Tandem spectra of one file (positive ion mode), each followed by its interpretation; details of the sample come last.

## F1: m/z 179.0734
55.0547: 31 C4H7+; 57.0340: 20 C3H5O+; 63.0267: 4 C2H7S+; 71.0130: 4 C3H3O2+; 71.0494: 7 C4H7O+; 75.0443: 9 C3H7O2+; 87.0441: 4 C4H7O2+ (C3H8OS lost); 89.0233: 5 C3H5O3+ (C4H10S lost); 99.0440: 16 C5H7O2+ (C2H8OS lost); 117.0545: 100 C5H9O3+ (C2H6S lost); 179.0734: 10 precursor
Assignment: [M+H]+ of C7H14O3S; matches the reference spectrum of C[S+](C)CCC(O)CC(=O)[O-]. Belongs to Organic acids and derivatives / Hydroxy acids and derivatives. RT = 0.3 min

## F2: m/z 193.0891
57.0339: 20 C3H5O+; 61.0288: 7 C2H5O2+; 71.0130: 3 C3H3O2+; 71.0494: 17 C4H7O+; 99.0441: 6 C5H7O2+ (C3H10OS lost); 103.0389: 19 C4H7O3+ (C4H10S lost); 113.0596: 7 C6H9O2+ (C2H8OS lost); 117.0545: 3 C5H9O3+ (C3H8S lost); 131.0702: 100 C6H11O3+ (C2H6S lost); 193.0890: 3 precursor
Assignment: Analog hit: a known compound | C[S+](C)CCC(O)CC(=O)[O-] | [M+H]+ | delta +14.0157 | +CH2. Likely C8H16O3S, observed as [M+H]+. Most simply one more CH2 (methylated form or homolog), position undetermined. Treat the relationship as a lead only. RT = 0.3 min

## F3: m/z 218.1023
57.0339: 3 C3H5O+; 62.8922: 1; 68.0496: 2 C4H6N+; 72.0450: 1 C3H6NO+; 72.0810: 2 C4H10N+; 74.0604: 4 C3H8NO+; 84.0809: 31 C5H10N+; 86.0601: 2 C4H8NO+; 86.0963: 2 C5H12N+; 87.0440: 1; 88.0394: 3 C3H6NO2+; 96.0442: 2 C5H6NO+; 99.0440: 3 C5H7O2+; 104.0705: 4 C4H10NO2+; 114.0552: 3 C5H8NO2+; 114.9239: 2; 126.0912: 1 C7H12NO+ (C2H4O4 lost); 128.0701: 1 C6H10NO2+ (C3H6O3 lost); 129.1020: 3; 132.0654: 11 C5H10NO3+ (C4H6O2 lost); 133.0690: 3; 135.0293: 1 C4H7O5+ (C5H9N lost); 144.1018: 15 C7H14NO2+ (C2H2O3 lost); 147.1122: 2; 153.9368: 2; 158.0811: 8 C7H12NO3+ (C2H4O2 lost); 172.0968: 3 C8H14NO3+ (CH2O2 lost); 174.0759: 14 C7H12NO4+ (C2H4O lost); 200.0915: 23 C9H14NO4+ (H2O lost); 200.1277: 2; 201.1229: 6; 218.1024: 100 precursor
Assignment: Ion C9H16NO5+, likely [M+H]+ of C9H15NO5; structure open. (p = 0.82). RT = 0.4 min

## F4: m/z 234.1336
51.0597: 3; 56.0500: 22 C3H6N+; 57.0340: 7 C3H5O+; 62.9490: 4; 70.0654: 5 C4H8N+; 72.0809: 7 C4H10N+; 74.0602: 6 C3H8NO+; 84.0810: 22 C5H10N+; 86.0603: 5 C4H8NO+; 86.0964: 16 C5H12N+; 88.0394: 5 C3H6NO2+; 102.9621: 5; 104.0705: 100 C4H10NO2+; 108.0449: 4; 112.0759: 5 C6H10NO+; 116.0703: 5 C5H10NO2+; 118.0851: 5; 129.1020: 8; 130.0865: 14 C6H12NO2+; 132.0658: 5 C5H10NO3+; 139.1597: 4; 174.0764: 10 C7H12NO4+ (C3H8O lost); 188.1281: 55 C9H18NO3+ (CH2O2 lost); 202.0697: 4; 216.1232: 6 C10H18NO4+ (H2O lost); 234.1337: 46 precursor
Assignment: Ion C10H20NO5+, likely [M+H]+ of C10H19NO5; structure open. Class: Carboxylic acids and derivatives. (p = 0.94). RT = 0.5 min.
Structure candidates for C10H19NO5 [M+H]+, most likely first: CC(C)CC(NC(C(=O)O)C(C)O)C(=O)O 0.47 | other 0.53

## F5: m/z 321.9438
58.0655: 13 C3H8N+; 70.0653: 11 C4H8N+; 72.0812: 5 C4H10N+; 86.0964: 18 C5H12N+; 120.0811: 10 C8H10N+; 162.8739: 6; 197.9677: 43 C8H7BrO+•; 269.2339: 6; 276.8857: 100 C8H7Br2O+ (C2H7N lost); 321.9433: 92 precursor
Assignment: Ion C10H14Br2NO+, likely [M+H]+ of C10H13Br2NO; structure open. (p = 0.94). RT = 2.3 min.
Structure candidates for C10H13Br2NO [M+H]+, most likely first: 2,6-dibromo-4-[2-(dimethylamino)ethyl]phenol, CN(C)CCc1cc(Br)c(O)c(Br)c1 0.31 | other 0.69

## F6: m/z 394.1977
86.0965: 63 C5H12N+; 96.9823: 3; 120.0807: 100 C8H10N+; 201.9881: 3; 202.9633: 3; 233.1645: 50 C14H21N2O+; 239.7475: 4; 247.1299: 8; 256.9156: 4; 261.1594: 11 C15H21N2O2+; 312.3157: 3
Assignment: Ion C19H28N3O6+, likely [M+H]+ of C19H27N3O6; structure open. Class: Carboxylic acids and derivatives. (p = 0.97). RT = 2.4 min.
Structure candidates for C19H27N3O6 [M+H]+, most likely first: Ile-Phe-Asp, CCC(C)C(N)C(=O)NC(Cc1ccccc1)C(=O)NC(CC(=O)O)C(=O)O 0.51 | Leu-Phe-Asp, CC(C)CC(N)C(=O)NC(Cc1ccccc1)C(=O)NC(CC(=O)O)C(=O)O 0.09 | other 0.40

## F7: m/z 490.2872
51.9326: 4; 70.0653: 6 C4H8N+; 86.0965: 100 C5H12N+; 128.1065: 8 C7H14NO+; 150.9423: 5; 157.1338: 22 C8H17N2O+; 159.0760: 9 C6H11N2O3+; 173.1283: 96 C8H17N2O2+; 177.0864: 10 C6H13N2O4+; 185.1283: 37 C9H17N2O2+; 201.1230: 83 C9H17N2O3+; 272.1599: 19 C12H22N3O4+; 290.1692: 9; 314.2063: 39 C15H28N3O4+; 375.3812: 6; 385.2441: 6 C18H33N4O5+
Assignment: Ion C21H40N5O8+, likely [M+H]+ of C21H39N5O8; structure open. (p = 0.96). RT = 2.4 min

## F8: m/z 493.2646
69.0702: 2; 72.0810: 19 C4H10N+; 86.0965: 69 C5H12N+; 120.0807: 100 C8H10N+; 185.1646: 43 C10H21N2O+; 213.1595: 20 C11H21N2O2+; 219.1492: 4 C13H19N2O+; 247.1447: 2; 281.1131: 37 C13H17N2O5+
Assignment: Ion C24H37N4O7+, likely [M+H]+ of C24H36N4O7; structure open. Class: Polypeptides. (p = 0.96). RT = 2.8 min.
Structure candidates for C24H36N4O7 [M+H]+, most likely first: CC(C)CC(NC(=O)C(N)C(C)C)C(=O)NC(CC(=O)O)C(=O)NC(Cc1ccccc1)C(=O)O (in silico) 0.15 | other 0.85

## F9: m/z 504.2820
58.0657: 5 C3H8N+; 70.0655: 7 C4H8N+; 80.1066: 6; 84.0443: 34 C4H6NO+; 86.0965: 43 C5H12N+; 101.0708: 100 C4H9N2O+; 116.0702: 14 C5H10NO2+; 120.0807: 58 C8H10N+; 135.8229: 6; 165.1019: 8 C9H13N2O+; 226.1177: 21 C10H16N3O3+; 227.1028: 48 C10H15N2O4+; 233.1653: 39 C14H21N2O+; 244.1289: 9 C10H18N3O4+; 261.1595: 18 C15H21N2O2+; 276.1343: 12 C14H18N3O3+; 338.8427: 7; 389.2184: 10 C20H29N4O4+
Assignment: Ion C25H38N5O6+, likely [M+H]+ of C25H37N5O6; structure open. Class: Carboxylic acids and derivatives. (p = 0.99). RT = 2.8 min.
Structure candidates for C25H37N5O6 [M+H]+, most likely first: CC(C)CC(NC(=O)C(N)Cc1ccccc1)C(=O)NC(CCC(N)=O)C(=O)N1CCCC1C(=O)O (in silico) 0.19 | other 0.81

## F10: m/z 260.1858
56.0499: 18 C3H6N+; 57.0339: 4 C3H5O+; 58.0655: 36 C3H8N+; 67.0639: 2; 69.0702: 5 C5H9+; 81.0700: 3; 84.0808: 4 C5H10N+; 86.0601: 3; 86.0965: 5 C5H12N+; 93.0700: 7 C7H9+; 95.0854: 9 C7H11+; 104.0705: 100 C4H10NO2+; 121.1012: 7 C9H13+; 122.0811: 12 C4H12NO3+; 130.0864: 5 C6H12NO2+; 148.0967: 56 C6H14NO3+; 173.0214: 3; 199.8192: 3; 217.8916: 3; 242.1752: 11 C13H24NO3+ (H2O lost); 260.1852: 38 precursor
Assignment: The ion is C13H26NO4+. (p = 1.00). RT = 2.9 min

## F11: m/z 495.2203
86.0963: 3; 86.9031: 2; 151.0365: 22 C6H8NaO3+; 173.0416: 9 C5H10NaO5+; 181.0467: 3 C7H10NaO4+; 182.2288: 2; 211.0575: 30 C8H12NaO5+; 245.3011: 2; 302.7112: 2; 329.1696: 3; 345.1661: 8 C18H26NaO5+; 347.1823: 13 C18H28NaO5+; 363.1777: 35 C18H28NaO6+; 495.2194: 100 precursor
Assignment: Ion C23H36NaO10+, likely [M+Na]+ of C23H36O10; structure open. (p = 0.97). RT = 3.1 min

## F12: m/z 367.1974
57.0703: 4 C4H9+; 70.0654: 2; 72.0811: 18 C4H10N+; 86.0964: 3; 110.0712: 100 C5H8N3+; 156.0767: 100 C6H10N3O2+; 184.1332: 6 C10H18NO2+; 332.8547: 2; 367.2006: 31 precursor
Assignment: Ion C17H27N4O5+, likely [M+H]+ of C17H26N4O5; structure open. (p = 0.95). RT = 3.1 min

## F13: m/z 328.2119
59.0744: 3; 67.0546: 6 C5H7+; 74.9300: 4; 86.0967: 6 C5H12N+; 98.0598: 5 C5H8NO+; 123.1168: 4 C9H15+; 132.0656: 5 C5H10NO3+; 158.0811: 5 C7H12NO3+; 186.8261: 4; 188.0915: 43 C8H14NO4+; 206.1540: 7 C13H20NO+; 224.1620: 4; 310.2007: 29 C17H28NO4+ (H2O lost); 328.2115: 100 precursor
Assignment: Best ion formula, uncertain: C17H30NO5+. (p = 0.75). RT = 3.5 min

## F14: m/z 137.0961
55.0546: 3 C4H7+ (C5H6O lost); 67.0546: 28 C5H7+ (C4H6O lost); 69.0339: 4 C4H5O+ (C5H8 lost); 69.0702: 8 C5H9+ (C4H4O lost); 79.0544: 6 C6H7+ (C3H6O lost); 81.0701: 13 C6H9+ (C3H4O lost); 91.0544: 8 C7H7+ (C2H6O lost); 93.0700: 10 C7H9+ (C2H4O lost); 95.0491: 10 C6H7O+ (C3H6 lost); 95.0855: 31 C7H11+ (C2H2O lost); 107.0856: 2 C8H11+ (CH2O lost); 109.0647: 8 C7H9O+ (C2H4 lost); 109.1012: 43 C8H13+ (CO lost); 119.0855: 4 C9H11+ (H2O lost); 122.0727: 11; 137.0961: 100 precursor
Assignment: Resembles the [M+H-H2O]+ spectrum of Geranic acid (CC(C)=CCCC(C)=CC(=O)O, m/z 151.1117); the precursor differs by -CH2. Ion formula C9H13O+. The scaffold is a hypothesis. RT = 3.6 min

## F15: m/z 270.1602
69.0702: 6 C5H9+; 79.0888: 2; 86.0965: 78 C5H12N+; 97.0400: 2; 118.0653: 2; 130.0654: 23 C9H8N+; 155.0602: 3 C10H7N2+; 157.0761: 45 C10H9N2+; 169.0765: 11 C11H9N2+; 225.1388: 27 C15H17N2+ (CH3NO lost); 242.1652: 63 C15H20N3+ (CO lost); 242.1892: 4; 252.1377: 4; 263.1085: 2; 270.1608: 100 precursor
Assignment: The ion is C16H20N3O+. (p = 0.99). RT = 3.7 min

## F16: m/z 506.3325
57.0703: 11 C4H9+; 60.0448: 7 C2H6NO+; 67.0546: 4 C5H7+; 69.0338: 4 C4H5O+; 69.0702: 5 C5H9+; 80.0496: 4 C5H6N+; 81.0700: 7 C6H9+; 82.0652: 24 C5H8N+; 83.0856: 7 C6H11+; 85.0285: 12 C4H5O2+; 91.0542: 6 C7H7+; 93.0699: 10 C7H9+; 94.0651: 11 C6H8N+; 95.0854: 5 C7H11+; 97.0284: 5 C5H5O2+; 97.1012: 12 C7H13+; 105.0698: 4 C8H9+; 107.0855: 6 C8H11+; 109.1011: 5 C8H13+; 110.0599: 5 C6H8NO+; 112.0756: 9 C6H10NO+; 119.0854: 5 C9H11+; 127.1118: 6 C8H15O+; 131.0853: 4; 133.1009: 4 C10H13+; 147.1166: 4 C11H15+; 148.1120: 7 C10H14N+; 181.1584: 7 C12H21O+; 272.2368: 4 C19H30N+; 273.2213: 6 C19H29O+; 278.2479: 6 C18H32NO+; 290.2477: 26; 308.2582: 100 C19H34NO2+; 326.2689: 8 C19H36NO3+; 470.3109: 21 C25H44NO7+ (2 H2O lost); 488.3217: 8 C25H46NO8+ (H2O lost)
Assignment: Ion C25H48NO9+, likely [M+H]+ of C25H47NO9; structure open. (p = 0.90). RT = 3.8 min

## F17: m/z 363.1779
69.0189: 5; 105.0707: 5 C8H9+; 135.8490: 5; 345.1673: 26 C18H26NaO5+ (H2O lost); 363.1781: 100 precursor
Assignment: The ion is C18H28NaO6+. (p = 0.91). RT = 3.9 min

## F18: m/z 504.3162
57.0703: 56 C4H9+; 67.0545: 9 C5H7+; 81.0698: 10 C6H9+; 82.0652: 15 C5H8N+; 85.0284: 21 C4H5O2+; 91.0542: 8 C7H7+; 94.0650: 16 C6H8N+; 96.0807: 18 C6H10N+; 97.0281: 8 C5H5O2+; 105.0697: 12 C8H9+; 109.0646: 14 C7H9O+; 109.1011: 15 C8H13+; 112.0755: 15 C6H10NO+; 119.0853: 11 C9H11+; 127.1115: 43 C8H15O+; 133.1010: 14 C10H13+; 134.0965: 8 C9H12N+; 145.1009: 55 C11H13+; 146.0961: 14 C10H12N+; 147.0802: 13 C10H11O+; 162.1278: 11 C11H16N+; 163.1112: 11 C11H15O+; 164.1069: 15 C10H14NO+; 193.1584: 100 C13H21O+; 197.1533: 7 C12H21O2+; 207.1736: 10 C14H23O+; 233.1899: 24 C16H25O+; 271.2044: 12; 288.2319: 30; 289.2159: 20; 306.2422: 47 C19H32NO2+; 307.2265: 9 C19H31O3+; 324.2529: 54 C19H34NO3+; 342.2633: 11 C19H36NO4+; 486.3057: 9 C25H44NO8+ (H2O lost); 504.3156: 9 precursor
Assignment: Ion C25H46NO9+, likely [M+H]+ of C25H45NO9; structure open. (p = 0.83). RT = 4.0 min

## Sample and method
Source given for the study: environmental samples
Acquired on: Q Exactive
Sample: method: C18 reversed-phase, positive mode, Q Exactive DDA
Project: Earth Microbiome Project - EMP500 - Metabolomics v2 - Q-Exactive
